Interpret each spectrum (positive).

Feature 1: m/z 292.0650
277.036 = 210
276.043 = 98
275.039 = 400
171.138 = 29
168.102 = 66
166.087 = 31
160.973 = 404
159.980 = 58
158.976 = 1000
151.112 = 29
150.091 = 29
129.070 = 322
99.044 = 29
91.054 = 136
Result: The ion is C16H16Cl2N+. Retention 3.9 min.
Annotated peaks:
91.054 C7H7+
129.070 C10H9+
158.976 C7H5Cl2+
275.039 C16H13Cl2+

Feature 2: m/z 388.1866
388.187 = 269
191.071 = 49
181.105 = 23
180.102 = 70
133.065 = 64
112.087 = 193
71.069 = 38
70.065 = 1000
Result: Level 4: C20H25N3O5 | [M+H]+. Retention 3.0 min.
Annotated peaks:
70.065 C4H8N+
112.087 C5H10N3+
133.065 C9H9O+
180.102 C10H14NO2+
191.071 C11H11O3+
388.187 C20H26N3O5+ precursor

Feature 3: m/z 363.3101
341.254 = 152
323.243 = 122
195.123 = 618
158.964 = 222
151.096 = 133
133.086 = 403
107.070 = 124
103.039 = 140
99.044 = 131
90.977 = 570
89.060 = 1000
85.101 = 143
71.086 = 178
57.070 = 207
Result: C20H43O5+; most likely C20H42O5 as [M+H]+. No structure assigned. Retention 6.0 min.
Annotated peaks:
57.070 C4H9+
71.086 C5H11+
85.101 C6H13+
99.044 C5H7O2+
103.039 C4H7O3+
107.070 C4H11O3+
151.096 C6H15O4+
195.123 C8H19O5+
Structure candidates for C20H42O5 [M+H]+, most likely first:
3,6,9,12-Tetraoxatetracosan-1-ol, CCCCCCCCCCCCOCCOCCOCCOCCO 0.30
2-[2-[2-[2-(3-methylundecoxy)ethoxy]ethoxy]ethoxy]ethanol, CCCCCCCCC(C)CCOCCOCCOCCOCCO 0.03
2-[2-[2-(2-dodecan-2-yloxyethoxy)ethoxy]ethoxy]ethanol, CCCCCCCCCCC(C)OCCOCCOCCOCCO 0.03
something else 0.64

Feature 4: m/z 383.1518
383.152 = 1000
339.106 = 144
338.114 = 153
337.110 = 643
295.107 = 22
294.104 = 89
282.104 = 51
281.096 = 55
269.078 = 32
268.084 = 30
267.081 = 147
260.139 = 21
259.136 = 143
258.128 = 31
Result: C22H24ClN2O2+; most likely C22H23ClN2O2 as [M+H]+. No structure assigned. Retention 4.0 min.
Annotated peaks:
258.128 C19H16N+
259.136 C19H17N+•
267.081 C17H14ClN+•
282.104 C18H17ClN+
294.104 C19H17ClN+
337.110 C20H18ClN2O+
383.152 C22H24ClN2O2+ precursor

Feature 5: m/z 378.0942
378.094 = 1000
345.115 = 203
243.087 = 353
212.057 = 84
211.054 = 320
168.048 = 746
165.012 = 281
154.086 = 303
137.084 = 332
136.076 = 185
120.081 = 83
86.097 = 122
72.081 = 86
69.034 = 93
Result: Best ion formula, uncertain: C17H20N3O3S2+. Retention 2.5 min.
Annotated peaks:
69.034 C4H5O+
72.081 C4H10N+
86.097 C5H12N+
120.081 C8H10N+
136.076 C8H10NO+
137.084 C8H11NO+•
154.086 C8H12NO2+
165.012 C7H5N2OS+
168.048 C8H10NOS+
211.054 C9H11N2O2S+
345.115 C17H19N3O3S+•
378.094 C17H20N3O3S2+ precursor

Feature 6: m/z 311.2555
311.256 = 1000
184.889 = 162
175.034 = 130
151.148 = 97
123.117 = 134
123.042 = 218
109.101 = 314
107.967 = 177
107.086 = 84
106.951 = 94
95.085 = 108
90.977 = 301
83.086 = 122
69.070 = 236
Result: C17H36NaO3+; most likely C17H36O3 as [M+Na]+. No structure assigned. Another ion of the same compound would help confirm this. Retention 6.4 min.
Annotated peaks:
69.070 C5H9+
83.086 C6H11+
95.085 C7H11+
107.086 C8H11+
109.101 C8H13+
123.117 C9H15+
151.148 C11H19+
311.256 C17H36NaO3+ precursor

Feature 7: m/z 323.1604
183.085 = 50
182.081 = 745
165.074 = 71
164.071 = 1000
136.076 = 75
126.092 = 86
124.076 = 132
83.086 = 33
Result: Best ion formula, uncertain: C16H23N2O5+. Retention 2.7 min.
Annotated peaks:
124.076 C7H10NO+
126.092 C7H12NO+
136.076 C8H10NO+
164.071 C9H10NO2+
182.081 C9H12NO3+

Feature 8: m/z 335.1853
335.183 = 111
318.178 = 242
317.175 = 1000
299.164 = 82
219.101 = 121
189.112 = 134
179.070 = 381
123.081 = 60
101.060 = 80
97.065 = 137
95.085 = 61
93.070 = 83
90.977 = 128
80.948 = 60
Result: The ion is C19H27O5+. Retention 4.6 min.
Annotated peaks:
93.070 C7H9+
95.085 C7H11+
97.065 C6H9O+
101.060 C5H9O2+
123.081 C8H11O+
179.070 C10H11O3+
189.112 C9H17O4+
219.101 C13H15O3+
299.164 C19H23O3+
317.175 C19H25O4+
335.183 C19H27O5+ precursor

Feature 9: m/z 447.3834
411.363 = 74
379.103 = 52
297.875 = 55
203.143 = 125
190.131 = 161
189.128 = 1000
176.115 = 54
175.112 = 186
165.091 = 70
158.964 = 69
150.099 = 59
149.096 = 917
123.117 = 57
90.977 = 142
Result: C29H51O3+; most likely C29H50O3 as [M+H]+. No structure assigned. Likely class: Prenol lipids. Retention 5.3 min.
Annotated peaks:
123.117 C9H15+
149.096 C10H13O+
165.091 C10H13O2+
175.112 C12H15O+
189.128 C13H17O+
203.143 C14H19O+
411.363 C29H47O+
Structure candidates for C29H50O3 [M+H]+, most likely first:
13-hydroxy-alpha-tocopherol, Cc1c(C)c2c(c(C)c1O)CCC(C)(CCCC(C)CCCC(C)CCCC(C)CO)O2 0.07
Cc1c(C)c2c(c(C)c1O)CCC(C)(CCCC(C)CCCC(C)CCCC(C)(C)O)O2 0.05
Tocopherylquinone, CC1=C(C)C(=O)C(CCC(C)(O)CCCC(C)CCCC(C)CCCC(C)C)=C(C)C1=O 0.03
something else 0.85

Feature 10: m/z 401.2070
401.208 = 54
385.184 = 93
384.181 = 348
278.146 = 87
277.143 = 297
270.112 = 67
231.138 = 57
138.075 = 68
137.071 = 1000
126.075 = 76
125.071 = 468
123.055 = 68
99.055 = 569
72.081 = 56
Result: The ion is C22H29N2O5+. Retention 3.6 min.
Annotated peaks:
72.081 C4H10N+
99.055 C4H7N2O+
123.055 C6H7N2O+
125.071 C6H9N2O+
137.071 C7H9N2O+
231.138 C15H19O2+
270.112 C16H16NO3+
277.143 C16H21O4+
384.181 C22H26NO5+
401.208 C22H29N2O5+ precursor

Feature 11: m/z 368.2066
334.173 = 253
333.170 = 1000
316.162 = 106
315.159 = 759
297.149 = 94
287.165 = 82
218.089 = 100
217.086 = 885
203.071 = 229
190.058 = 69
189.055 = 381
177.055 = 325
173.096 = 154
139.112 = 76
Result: C19H30NO6+; most likely C19H26O6 as [M+NH4]+. No structure assigned. Retention 3.8 min.
Annotated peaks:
139.112 C9H15O+
173.096 C12H13O+
177.055 C10H9O3+
189.055 C11H9O3+
287.165 C18H23O3+
297.149 C19H21O3+
315.159 C19H23O4+
333.170 C19H25O5+

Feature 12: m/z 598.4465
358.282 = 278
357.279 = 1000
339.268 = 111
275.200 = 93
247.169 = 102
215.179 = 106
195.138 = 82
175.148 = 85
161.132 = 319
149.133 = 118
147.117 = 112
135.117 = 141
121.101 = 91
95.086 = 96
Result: C37H60NO5+; most likely C37H56O5 as [M+NH4]+. No structure assigned. Retention 7.3 min.
Annotated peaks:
95.086 C7H11+
121.101 C9H13+
135.117 C10H15+
147.117 C11H15+
149.133 C11H17+
161.132 C12H17+
175.148 C13H19+
195.138 C12H19O2+
215.179 C16H23+
247.169 C16H23O2+
275.200 C18H27O2+
339.268 C24H35O+
357.279 C24H37O2+

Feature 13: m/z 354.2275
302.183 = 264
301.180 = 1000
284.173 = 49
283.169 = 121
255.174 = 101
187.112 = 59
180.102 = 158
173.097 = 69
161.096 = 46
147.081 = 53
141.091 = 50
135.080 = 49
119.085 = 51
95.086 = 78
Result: C19H32NO5+; most likely C19H28O5 as [M+NH4]+. No structure assigned. Retention 3.7 min.
Annotated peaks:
95.086 C7H11+
119.085 C9H11+
135.080 C9H11O+
141.091 C8H13O2+
147.081 C10H11O+
161.096 C11H13O+
173.097 C12H13O+
180.102 C10H14NO2+
187.112 C13H15O+
255.174 C18H23O+
283.169 C19H23O2+
301.180 C19H25O3+

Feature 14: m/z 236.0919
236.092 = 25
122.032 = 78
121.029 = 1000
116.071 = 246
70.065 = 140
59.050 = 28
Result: C12H14NO4+; most likely C12H13NO4 as [M+H]+. No structure assigned. Retention 2.4 min.
Annotated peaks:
70.065 C4H8N+
116.071 C5H10NO2+
121.029 C7H5O2+
236.092 C12H14NO4+ precursor

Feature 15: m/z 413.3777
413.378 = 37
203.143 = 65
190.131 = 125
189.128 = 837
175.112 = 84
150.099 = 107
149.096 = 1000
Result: The ion is C29H49O+. Likely class: Prenol lipids. Retention 6.6 min.
Annotated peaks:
149.096 C10H13O+
175.112 C12H15O+
189.128 C13H17O+
203.143 C14H19O+
413.378 C29H49O+ precursor

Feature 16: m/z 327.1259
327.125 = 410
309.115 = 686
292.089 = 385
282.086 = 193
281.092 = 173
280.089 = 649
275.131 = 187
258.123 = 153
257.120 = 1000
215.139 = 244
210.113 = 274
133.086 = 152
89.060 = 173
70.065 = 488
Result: C19H20ClN2O+; most likely C19H19ClN2O as [M+H]+. No structure assigned. Likely class: Benzazepines. Retention 2.3 min.
Annotated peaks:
70.065 C4H8N+
257.120 C19H15N+•
280.089 C18H15ClN+
292.089 C19H15ClN+
309.115 C19H18ClN2+
327.125 C19H20ClN2O+ precursor
Structure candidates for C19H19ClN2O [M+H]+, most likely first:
OC1Cc2cccnc2C(=C2CCNCC2)c2ccc(Cl)cc21 0.08
OC1Cc2cc(Cl)ccc2C(=C2CCNCC2)c2ncccc21 0.07
something else 0.85

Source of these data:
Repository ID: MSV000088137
